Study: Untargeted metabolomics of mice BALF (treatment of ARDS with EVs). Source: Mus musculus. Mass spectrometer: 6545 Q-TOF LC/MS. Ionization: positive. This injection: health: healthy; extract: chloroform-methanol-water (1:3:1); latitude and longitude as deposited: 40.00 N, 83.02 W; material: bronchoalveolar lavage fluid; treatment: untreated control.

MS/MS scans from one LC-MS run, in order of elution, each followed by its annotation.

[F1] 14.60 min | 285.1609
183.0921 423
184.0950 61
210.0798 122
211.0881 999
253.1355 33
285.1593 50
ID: C17H21N2O2+; most likely C17H20N2O2 as [M+H]+. No structure assigned.
Peaks: m/z 183.0921 C12H11N2+ | m/z 210.0798 C13H10N2O+• | m/z 211.0881 C13H11N2O+ (C4H10O lost) | m/z 285.1593 C17H21N2O2+ precursor

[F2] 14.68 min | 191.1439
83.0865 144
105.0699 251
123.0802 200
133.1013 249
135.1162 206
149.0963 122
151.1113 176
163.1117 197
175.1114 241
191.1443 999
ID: Composition C13H19O+; not identified further.
Chance of each structure for C13H18O [M+H]+: 0.19 4-[(E)-but-2-enylidene]-3,5,5-trimethylcyclohex-2-en-1-one, CC=CC=C1C(C)=CC(=O)CC1(C)C | 0.03 3-(4-Isopropylphenyl)isobutyraldehyde, CC(C=O)Cc1ccc(C(C)C)cc1 | 0.78 other
Peaks: m/z 83.0865 C6H11+ | m/z 105.0699 C8H9+ (C5H10O lost) | m/z 123.0802 C8H11O+ (C5H8 lost) | m/z 133.1013 C10H13+ (C3H6O lost) | m/z 135.1162 C10H15+ (C3H4O lost) | m/z 149.0963 C10H13O+ (C3H6 lost) | m/z 151.1113 C10H15O+ (C3H4 lost) | m/z 163.1117 C11H15O+ (C2H4 lost) | m/z 175.1114 C12H15O+ (CH4 lost) | m/z 191.1443 C13H19O+ precursor

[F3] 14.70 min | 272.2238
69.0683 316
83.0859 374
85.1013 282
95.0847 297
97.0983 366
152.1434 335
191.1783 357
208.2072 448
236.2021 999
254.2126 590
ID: C15H30NO3+; most likely C15H29NO3 as [M+H]+. No structure assigned.
Chance of each structure for C15H29NO3 [M+H]+: 0.12 15-amino-15-oxopentadecanoic acid, NC(=O)CCCCCCCCCCCCCC(=O)O (in silico) | 0.88 other
Peaks: m/z 83.0859 C6H11+ | m/z 85.1013 C6H13+ | m/z 95.0847 C7H11+ | m/z 152.1434 C10H18N+ | m/z 191.1783 C14H23+ (CH7NO3 lost) | m/z 208.2072 C14H26N+ (CH2O2 + H2O lost) | m/z 236.2021 C15H26NO+ (2 H2O lost) | m/z 254.2126 C15H28NO2+ (H2O lost)

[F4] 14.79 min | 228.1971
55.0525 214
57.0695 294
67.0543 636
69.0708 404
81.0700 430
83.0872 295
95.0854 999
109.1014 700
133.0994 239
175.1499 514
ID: Composition C13H26NO2+; not identified further.
Peaks: m/z 57.0695 C4H9+ | m/z 67.0543 C5H7+ | m/z 69.0708 C5H9+ | m/z 81.0700 C6H9+ | m/z 95.0854 C7H11+ | m/z 109.1014 C8H13+

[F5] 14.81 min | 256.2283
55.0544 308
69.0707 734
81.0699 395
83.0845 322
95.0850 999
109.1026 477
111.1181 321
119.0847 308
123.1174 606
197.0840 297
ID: Composition C15H30NO2+; not identified further.
Peaks: m/z 55.0544 C4H7+ | m/z 69.0707 C5H9+ | m/z 81.0699 C6H9+ | m/z 83.0845 C6H11+ | m/z 95.0850 C7H11+ | m/z 111.1181 C8H15+ | m/z 119.0847 C9H11+ | m/z 123.1174 C9H15+

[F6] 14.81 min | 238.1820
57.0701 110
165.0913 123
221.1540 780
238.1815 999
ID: Composition C14H24NO2+; not identified further.
Peaks: m/z 57.0701 C4H9+ | m/z 165.0913 C10H13O2+ (C4H11N lost) | m/z 221.1540 C14H21O2+ (NH3 lost) | m/z 238.1815 C14H24NO2+ precursor

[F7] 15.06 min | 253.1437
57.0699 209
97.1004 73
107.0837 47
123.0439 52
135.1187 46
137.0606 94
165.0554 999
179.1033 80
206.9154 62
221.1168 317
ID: C14H21O4+; most likely C14H20O4 as [M+H]+. No structure assigned.
Peaks: m/z 57.0699 C4H9+ | m/z 97.1004 C7H13+ | m/z 123.0439 C7H7O2+ | m/z 137.0606 C8H9O2+ | m/z 165.0554 C9H9O3+ (C5H12O lost) | m/z 221.1168 C13H17O3+ (CH4O lost)

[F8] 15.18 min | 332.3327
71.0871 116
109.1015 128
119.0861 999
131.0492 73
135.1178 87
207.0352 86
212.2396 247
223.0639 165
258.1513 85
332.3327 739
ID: Composition C23H42N+; not identified further.
Peaks: m/z 109.1015 C8H13+ | m/z 119.0861 C9H11+ | m/z 135.1178 C10H15+ | m/z 332.3327 C23H42N+ precursor

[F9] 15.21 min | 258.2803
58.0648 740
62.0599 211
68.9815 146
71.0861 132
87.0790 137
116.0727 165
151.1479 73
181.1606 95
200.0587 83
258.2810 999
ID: Composition C16H36NO+; not identified further.
Peaks: m/z 58.0648 C3H8N+ | m/z 62.0599 C2H8NO+ | m/z 71.0861 C5H11+ | m/z 258.2810 C16H36NO+ precursor

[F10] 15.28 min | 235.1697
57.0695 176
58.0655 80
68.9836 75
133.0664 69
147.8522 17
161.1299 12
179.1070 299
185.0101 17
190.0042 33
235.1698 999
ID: C15H23O2+; most likely C15H22O2 as [M+H]+. No structure assigned.
Chance of each structure for C15H22O2 [M+H]+: 0.13 CCc1ccc(C(=O)OC(CC)C(C)C)cc1 | 0.87 other
Peaks: m/z 57.0695 C4H9+ | m/z 179.1070 C11H15O2+ (C4H8 lost) | m/z 235.1698 C15H23O2+ precursor

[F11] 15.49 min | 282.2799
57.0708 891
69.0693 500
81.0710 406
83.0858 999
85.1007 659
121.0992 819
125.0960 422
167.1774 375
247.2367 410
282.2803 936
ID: Composition C18H36NO+; not identified further.
Peaks: m/z 57.0708 C4H9+ | m/z 69.0693 C5H9+ | m/z 81.0710 C6H9+ | m/z 83.0858 C6H11+ | m/z 85.1007 C6H13+ | m/z 125.0960 C8H13O+ | m/z 282.2803 C18H36NO+ precursor

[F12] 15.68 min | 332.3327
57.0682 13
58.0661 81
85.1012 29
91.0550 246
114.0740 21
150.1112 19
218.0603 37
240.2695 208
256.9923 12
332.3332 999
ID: [M]+ of C23H42N: Benzyl-dimethyl-tetradecylammonium, CCCCCCCCCCCCCC[N+](C)(C)Cc1ccccc1, or an isomer much like it. Likely class: Benzene and substituted derivatives.
Chance of each structure for C23H42N [M]+: 0.94 Benzyl-dimethyl-tetradecylammonium, CCCCCCCCCCCCCC[N+](C)(C)Cc1ccccc1 | 0.06 other
Peaks: m/z 58.0661 C3H8N+ | m/z 85.1012 C6H13+ | m/z 91.0550 C7H7+ | m/z 240.2695 C16H34N+ (C7H8 lost) | m/z 332.3332 C23H42N+ precursor

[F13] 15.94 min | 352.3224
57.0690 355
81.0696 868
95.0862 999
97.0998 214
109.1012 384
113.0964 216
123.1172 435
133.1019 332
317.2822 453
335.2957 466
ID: Composition C22H42NO2+; not identified further.
Peaks: m/z 57.0690 C4H9+ | m/z 81.0696 C6H9+ | m/z 95.0862 C7H11+ | m/z 109.1012 C8H13+ | m/z 113.0964 C7H13O+ | m/z 123.1172 C9H15+ | m/z 133.1019 C10H13+ | m/z 317.2822 C22H37O+ (H2O + NH3 lost) | m/z 335.2957 C22H39O2+ (NH3 lost)

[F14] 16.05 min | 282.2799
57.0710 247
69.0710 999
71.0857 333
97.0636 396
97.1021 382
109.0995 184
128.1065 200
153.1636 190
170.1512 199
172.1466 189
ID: Composition C18H36NO+; not identified further.
Peaks: m/z 57.0710 C4H9+ | m/z 69.0710 C5H9+ | m/z 71.0857 C5H11+ | m/z 97.1021 C7H13+ | m/z 128.1065 C7H14NO+ | m/z 153.1636 C11H21+

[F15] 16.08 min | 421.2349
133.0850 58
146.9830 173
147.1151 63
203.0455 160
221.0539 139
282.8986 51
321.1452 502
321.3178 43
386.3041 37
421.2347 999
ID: C18H39NaO7P+; most likely C18H39O7P as [M+Na]+. No structure assigned. Likely class: Organic phosphoric acids and derivatives.
Chance of each structure for C18H39O7P [M+Na]+: 0.16 Tri(butoxyethyl)phosphate, CCCCOCCOP(=O)(OCCOCCCC)OCCOCCCC | 0.84 other
Peaks: m/z 133.0850 C6H13O3+ | m/z 146.9830 C2H5NaO4P+ | m/z 221.0539 C6H15NaO5P+ | m/z 321.1452 C12H27NaO6P+ | m/z 421.2347 C18H39NaO7P+ precursor

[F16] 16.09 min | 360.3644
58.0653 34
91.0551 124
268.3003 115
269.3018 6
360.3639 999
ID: [M]+ of C25H46N: Cetalkonium, CCCCCCCCCCCCCCCC[N+](C)(C)Cc1ccccc1, or an isomer much like it. Likely class: Benzene and substituted derivatives.
Chance of each structure for C25H46N [M]+: 0.97 Cetalkonium, CCCCCCCCCCCCCCCC[N+](C)(C)Cc1ccccc1 | 0.03 other
Peaks: m/z 58.0653 C3H8N+ | m/z 91.0551 C7H7+ | m/z 268.3003 C18H38N+ (C7H8 lost) | m/z 360.3639 C25H46N+ precursor

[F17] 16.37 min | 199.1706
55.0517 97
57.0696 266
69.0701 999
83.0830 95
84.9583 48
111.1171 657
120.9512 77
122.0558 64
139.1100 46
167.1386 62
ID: Composition C12H23O2+; not identified further.
Chance of each structure for C12H24O3 [M+H-H2O]+: 0.16 CC(C)C(=O)OCC(C)(C)C(O)C(C)C | 0.84 other
Peaks: m/z 57.0696 C4H9+ | m/z 69.0701 C5H9+ | m/z 111.1171 C8H15+ (C4H8O2 lost)

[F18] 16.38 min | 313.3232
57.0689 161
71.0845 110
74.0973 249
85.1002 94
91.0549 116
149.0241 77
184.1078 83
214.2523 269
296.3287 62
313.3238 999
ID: C19H41N2O+; most likely C19H40N2O as [M+H]+. No structure assigned.
Chance of each structure for C19H40N2O [M+H]+: 0.30 1-butyl-3-tetradecylurea, CCCCCCCCCCCCCCNC(=O)NCCCC | 0.70 other
Peaks: m/z 57.0689 C4H9+ | m/z 71.0845 C5H11+ | m/z 74.0973 C4H12N+ | m/z 85.1002 C6H13+ | m/z 91.0549 C7H7+ | m/z 214.2523 C14H32N+ (C5H9NO lost) | m/z 313.3238 C19H41N2O+ precursor

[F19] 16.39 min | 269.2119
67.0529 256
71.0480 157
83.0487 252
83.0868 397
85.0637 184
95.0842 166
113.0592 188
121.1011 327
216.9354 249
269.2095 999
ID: Composition C16H29O3+; not identified further.
Peaks: m/z 71.0480 C4H7O+ | m/z 83.0487 C5H7O+ | m/z 83.0868 C6H11+ | m/z 85.0637 C5H9O+ | m/z 113.0592 C6H9O2+ | m/z 121.1011 C9H13+ | m/z 269.2095 C16H29O3+ precursor

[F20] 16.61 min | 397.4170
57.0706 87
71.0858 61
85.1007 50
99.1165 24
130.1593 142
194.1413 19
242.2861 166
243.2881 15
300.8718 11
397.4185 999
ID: C25H53N2O+; most likely C25H52N2O as [M+H]+. No structure assigned. Likely class: Organic carbonic acids and derivatives.
Chance of each structure for C25H52N2O [M+H]+: 0.21 CCCCCCCCCCCCCCCCNC(=O)NCCCCCCCC (in silico) | 0.04 1,1,3-tris(2-ethylhexyl)urea, CCCCC(CC)CNC(=O)N(CC(CC)CCCC)CC(CC)CCCC | 0.75 other
Peaks: m/z 57.0706 C4H9+ | m/z 71.0858 C5H11+ | m/z 85.1007 C6H13+ | m/z 99.1165 C7H15+ | m/z 130.1593 C8H20N+ | m/z 242.2861 C16H36N+ | m/z 397.4185 C25H53N2O+ precursor

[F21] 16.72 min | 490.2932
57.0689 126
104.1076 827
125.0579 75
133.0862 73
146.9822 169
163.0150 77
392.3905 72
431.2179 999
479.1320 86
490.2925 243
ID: [M+Na]+ of LPC 14:0, C22H46NO7P.
Peaks: m/z 57.0689 C4H9+ | m/z 104.1076 C5H14NO+ | m/z 125.0579 C5H10NaO2+ | m/z 133.0862 C6H13O3+ | m/z 146.9822 C2H5NaO4P+ | m/z 431.2179 C19H37NaO7P+ (C3H9N lost) | m/z 490.2925 C22H46NNaO7P+ precursor

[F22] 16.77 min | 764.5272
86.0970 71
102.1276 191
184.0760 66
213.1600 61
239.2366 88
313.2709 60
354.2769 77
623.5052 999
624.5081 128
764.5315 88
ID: Composition C43H75NO8P+; not identified further. Likely class: Glycerophospholipids.
Peaks: m/z 86.0970 C5H12N+ | m/z 102.1276 C6H16N+ | m/z 184.0760 C12H10NO+ | m/z 239.2366 C16H31O+ | m/z 623.5052 C41H67O4+ | m/z 764.5315 C43H75NO8P+ precursor

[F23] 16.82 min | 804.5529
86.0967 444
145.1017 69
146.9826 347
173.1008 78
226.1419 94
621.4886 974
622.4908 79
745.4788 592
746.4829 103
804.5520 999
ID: C44H80NNaO8P+; most likely C44H80NO8P as [M+Na]+. No structure assigned. Likely class: Glycerophospholipids.
Peaks: m/z 86.0967 C5H12N+ | m/z 145.1017 C11H13+ | m/z 146.9826 C2H5NaO4P+ | m/z 226.1419 C10H21NNaO3+ | m/z 745.4788 C41H71NaO8P+ (C3H9N lost) | m/z 804.5520 C44H80NNaO8P+ precursor

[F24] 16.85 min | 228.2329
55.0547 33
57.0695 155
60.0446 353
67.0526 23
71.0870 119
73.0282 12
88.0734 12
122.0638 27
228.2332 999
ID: C14H30NO+; most likely C14H29NO as [M+H]+. No structure assigned.
Chance of each structure for C14H29NO [M+H]+: 0.48 N-dodecylacetamide, CCCCCCCCCCCCNC(C)=O | 0.52 other
Peaks: m/z 55.0547 C4H7+ | m/z 57.0695 C4H9+ | m/z 60.0446 C2H6NO+ | m/z 228.2332 C14H30NO+ precursor

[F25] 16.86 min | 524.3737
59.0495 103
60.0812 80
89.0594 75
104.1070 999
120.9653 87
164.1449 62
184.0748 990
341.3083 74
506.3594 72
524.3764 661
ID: lysophosphatidylcholine; LPC 18:0; C26H54NO7P; [M+H]+.
Peaks: m/z 59.0495 C3H7O+ | m/z 60.0812 C3H10N+ | m/z 104.1070 C5H14NO+ | m/z 506.3594 C26H53NO6P+ (H2O lost) | m/z 524.3764 C26H55NO7P+ precursor

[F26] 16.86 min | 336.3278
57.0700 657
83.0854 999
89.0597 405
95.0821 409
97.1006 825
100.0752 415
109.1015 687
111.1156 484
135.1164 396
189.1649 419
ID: Composition C22H42NO+; not identified further.
Peaks: m/z 57.0700 C4H9+ | m/z 83.0854 C6H11+ | m/z 97.1006 C7H13+ | m/z 100.0752 C5H10NO+ | m/z 109.1015 C8H13+ | m/z 135.1164 C10H15+

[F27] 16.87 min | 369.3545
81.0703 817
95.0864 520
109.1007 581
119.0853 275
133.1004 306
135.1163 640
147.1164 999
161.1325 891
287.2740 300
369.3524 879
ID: Composition C27H45+; not identified further. Likely class: Steroids and steroid derivatives.
Peaks: m/z 81.0703 C6H9+ | m/z 95.0864 C7H11+ | m/z 109.1007 C8H13+ | m/z 119.0853 C9H11+ | m/z 133.1004 C10H13+ | m/z 135.1163 C10H15+ | m/z 147.1164 C11H15+ | m/z 161.1325 C12H17+ | m/z 287.2740 C21H35+ (C6H10 lost) | m/z 369.3524 C27H45+ precursor

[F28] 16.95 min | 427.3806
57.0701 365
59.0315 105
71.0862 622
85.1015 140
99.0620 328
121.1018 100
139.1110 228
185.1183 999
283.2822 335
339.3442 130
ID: C26H51O4+; most likely C26H50O4 as [M+H]+. No structure assigned. Likely class: Fatty Acyls.
Peaks: m/z 57.0701 C4H9+ | m/z 71.0862 C5H11+ | m/z 85.1015 C6H13+ | m/z 121.1018 C9H13+ | m/z 139.1110 C9H15O+ | m/z 185.1183 C10H17O3+

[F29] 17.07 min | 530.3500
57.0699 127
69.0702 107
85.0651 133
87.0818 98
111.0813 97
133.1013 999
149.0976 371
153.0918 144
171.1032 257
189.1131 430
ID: Composition C31H48NO6+; not identified further. Likely class: Benzene and substituted derivatives.
Peaks: m/z 57.0699 C4H9+ | m/z 69.0702 C5H9+ | m/z 85.0651 C5H9O+ | m/z 111.0813 C7H11O+ | m/z 133.1013 C10H13+ | m/z 153.0918 C9H13O2+ | m/z 171.1032 C12H13N+• | m/z 189.1131 C9H17O4+

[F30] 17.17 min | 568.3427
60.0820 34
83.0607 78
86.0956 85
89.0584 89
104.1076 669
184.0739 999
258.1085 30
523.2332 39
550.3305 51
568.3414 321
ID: [M+H]+ of LPC 22:6, C30H50NO7P (rule-based lipid annotation).
Peaks: m/z 86.0956 C5H12N+ | m/z 104.1076 C5H14NO+ | m/z 184.0739 C5H15NO4P+ | m/z 550.3305 C30H49NO6P+ (H2O lost) | m/z 568.3414 C30H51NO7P+ precursor

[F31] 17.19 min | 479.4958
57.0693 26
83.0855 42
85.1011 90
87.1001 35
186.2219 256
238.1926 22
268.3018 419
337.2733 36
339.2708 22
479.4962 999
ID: C31H63N2O+; most likely C31H62N2O as [M+H]+. No structure assigned.
Chance of each structure for C31H62N2O [M+H]+: 0.19 CCCCCCCCC=CCCCCCCCCNC(=O)NCCCCCCCCCCCC (in silico) | 0.81 other
Peaks: m/z 57.0693 C4H9+ | m/z 83.0855 C6H11+ | m/z 85.1011 C6H13+ | m/z 186.2219 C12H28N+ | m/z 268.3018 C18H38N+ | m/z 479.4962 C31H63N2O+ precursor

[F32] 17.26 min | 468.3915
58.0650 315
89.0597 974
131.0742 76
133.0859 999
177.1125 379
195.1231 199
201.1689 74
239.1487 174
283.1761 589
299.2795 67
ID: Composition C24H54NO7+; not identified further. Likely class: Organooxygen compounds.
Peaks: m/z 195.1231 C8H19O5+ | m/z 239.1487 C10H23O6+ | m/z 283.1761 C12H27O7+

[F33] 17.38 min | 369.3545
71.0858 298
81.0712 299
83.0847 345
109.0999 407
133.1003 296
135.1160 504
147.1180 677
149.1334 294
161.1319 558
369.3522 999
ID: Composition C27H45+; not identified further. Likely class: Steroids and steroid derivatives.
Peaks: m/z 71.0858 C5H11+ | m/z 81.0712 C6H9+ | m/z 83.0847 C6H11+ | m/z 133.1003 C10H13+ | m/z 135.1160 C10H15+ | m/z 147.1180 C11H15+ | m/z 149.1334 C11H17+ | m/z 161.1319 C12H17+ | m/z 369.3522 C27H45+ precursor

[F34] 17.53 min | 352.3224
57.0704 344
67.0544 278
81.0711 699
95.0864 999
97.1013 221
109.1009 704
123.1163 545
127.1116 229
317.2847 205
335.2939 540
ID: Composition C22H42NO2+; not identified further. Likely class: Fatty Acyls.
Peaks: m/z 57.0704 C4H9+ | m/z 67.0544 C5H7+ | m/z 81.0711 C6H9+ | m/z 95.0864 C7H11+ | m/z 97.1013 C7H13+ | m/z 109.1009 C8H13+ | m/z 123.1163 C9H15+ | m/z 127.1116 C8H15O+ | m/z 317.2847 C22H37O+ (H2O + NH3 lost) | m/z 335.2939 C22H39O2+ (NH3 lost)

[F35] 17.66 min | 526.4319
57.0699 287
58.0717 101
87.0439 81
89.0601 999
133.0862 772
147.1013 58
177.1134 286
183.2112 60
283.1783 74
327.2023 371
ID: C27H60NO8+; most likely C27H56O8 as [M+NH4]+. No structure assigned. Likely class: Organooxygen compounds.
Chance of each structure for C27H56O8 [M+NH4]+: 0.19 CCCCCCCCCCCCCOCCOCCOCCOCCOCCOCCOCCO | 0.10 CCCCCCCCCCCC(C)OCCOCCOCCOCCOCCOCCOCCO (in silico) | 0.71 other
Peaks: m/z 57.0699 C4H9+ | m/z 87.0439 C4H7O2+ | m/z 147.1013 C7H15O3+ | m/z 183.2112 C13H27+ | m/z 327.2023 C14H31O8+

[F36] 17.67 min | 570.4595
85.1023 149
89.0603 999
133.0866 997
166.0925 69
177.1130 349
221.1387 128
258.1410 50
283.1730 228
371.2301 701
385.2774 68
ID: C29H64NO9+; most likely C29H60O9 as [M+NH4]+. No structure assigned. Likely class: Organooxygen compounds.
Chance of each structure for C29H60O9 [M+NH4]+: 0.26 CCCCCCCCCCCC(C)OCCOCCOCCOCCOCCOCCOCCOCCO | 0.14 CCCCCCCCCCCCCOCCOCCOCCOCCOCCOCCOCCOCCO | 0.04 CCCCCCCCCCC(CC)OCCOCCOCCOCCOCCOCCOCCOCCO (in silico) | 0.03 CCCCCCC(CCCCCC)OCCOCCOCCOCCOCCOCCOCCOCCO (in silico) | 0.53 other
Peaks: m/z 85.1023 C6H13+ | m/z 89.0603 C4H9O2+ | m/z 133.0866 C6H13O3+ | m/z 177.1130 C8H17O4+ | m/z 221.1387 C10H21O5+ | m/z 371.2301 C16H35O9+

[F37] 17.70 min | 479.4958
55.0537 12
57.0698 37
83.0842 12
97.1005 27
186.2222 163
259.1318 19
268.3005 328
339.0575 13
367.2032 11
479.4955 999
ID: C31H63N2O+; most likely C31H62N2O as [M+H]+. No structure assigned.
Chance of each structure for C31H62N2O [M+H]+: 0.18 CCCCCCCCC=CCCCCCCCCNC(=O)NCCCCCCCCCCCC (in silico) | 0.82 other
Peaks: m/z 57.0698 C4H9+ | m/z 97.1005 C7H13+ | m/z 186.2222 C12H28N+ | m/z 268.3005 C18H38N+ | m/z 479.4955 C31H63N2O+ precursor

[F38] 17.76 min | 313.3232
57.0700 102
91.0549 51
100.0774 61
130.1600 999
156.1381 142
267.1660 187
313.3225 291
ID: C19H41N2O+; most likely C19H40N2O as [M+H]+. No structure assigned. Likely class: Organic carbonic acids and derivatives.
Chance of each structure for C19H40N2O [M+H]+: 0.28 1,1-dibutyl-3-decylurea, CCCCCCCCCCNC(=O)N(CCCC)CCCC | 0.72 other
Peaks: m/z 57.0700 C4H9+ | m/z 91.0549 C7H7+ | m/z 130.1600 C8H20N+ | m/z 156.1381 C9H18NO+ | m/z 313.3225 C19H41N2O+ precursor
